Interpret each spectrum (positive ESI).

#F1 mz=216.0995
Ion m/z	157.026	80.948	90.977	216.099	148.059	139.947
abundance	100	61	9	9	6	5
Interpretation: Unassigned. Retention time: 0.3 min.

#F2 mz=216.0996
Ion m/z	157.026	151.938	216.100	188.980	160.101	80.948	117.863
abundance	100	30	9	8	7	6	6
assignment	C8H6NaO2+ (C3H9N lost)	-	C11H15NNaO2+ precursor	-	-	-	-
Interpretation: The ion is C11H15NNaO2+. Another ion of the same compound would help confirm this. (p = 0.92). Retention time: 2.5 min.

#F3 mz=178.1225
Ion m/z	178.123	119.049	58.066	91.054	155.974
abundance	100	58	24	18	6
assignment	C11H16NO+ precursor	C8H7O+ (C3H9N lost)	C3H8N+	C7H7+ (C4H9NO lost)	-
Interpretation: The ion is C11H16NO+. (p = 1.00). Retention time: 0.3 min.
Ranked candidates for C11H16NO [M]+: (3-formylphenyl)methyl-trimethylazanium, C[N+](C)(C)Cc1cccc(C=O)c1: 31%; (2-formylphenyl)methyl-trimethylazanium, C[N+](C)(C)Cc1ccccc1C=O: 27%; trimethyl(phenacyl)azanium, C[N+](C)(C)CC(=O)c1ccccc1: 16%; (4-formylphenyl)methyl-trimethylazanium, C[N+](C)(C)Cc1ccc(C=O)cc1: 4%; other: 22%

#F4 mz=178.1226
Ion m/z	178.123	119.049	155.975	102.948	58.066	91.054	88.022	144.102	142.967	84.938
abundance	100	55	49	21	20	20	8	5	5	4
assignment	C11H16NO+ precursor	C8H7O+ (C3H9N lost)	-	-	C3H8N+	C7H7+ (C4H9NO lost)	-	-	-	-
Interpretation: The ion is C11H16NO+. (p = 1.00). Retention time: 2.3 min.
Ranked candidates for C11H16NO [M]+: trimethyl(phenacyl)azanium, C[N+](C)(C)CC(=O)c1ccccc1: 23%; (3-formylphenyl)methyl-trimethylazanium, C[N+](C)(C)Cc1cccc(C=O)c1: 18%; (2-formylphenyl)methyl-trimethylazanium, C[N+](C)(C)Cc1ccccc1C=O: 17%; (4-formylphenyl)methyl-trimethylazanium, C[N+](C)(C)Cc1ccc(C=O)cc1: 4%; other: 38%

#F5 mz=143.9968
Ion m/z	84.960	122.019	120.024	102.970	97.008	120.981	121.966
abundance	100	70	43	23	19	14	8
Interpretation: Unknown. Retention time: 2.4 min.

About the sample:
Instrument: Q Exactive
Preparation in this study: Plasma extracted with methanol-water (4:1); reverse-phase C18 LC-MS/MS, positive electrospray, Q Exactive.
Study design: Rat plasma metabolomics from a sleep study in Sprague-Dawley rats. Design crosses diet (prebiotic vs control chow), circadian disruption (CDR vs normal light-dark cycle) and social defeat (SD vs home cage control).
This injection: run type: standard; method: C18 reverse phase, positive mode, Q Exactive; material: six sulfonamide standard mix
Title: ONR Primary - Rat - plasma
Tags: GNPS, ONR, sleep, metabolomics
Repository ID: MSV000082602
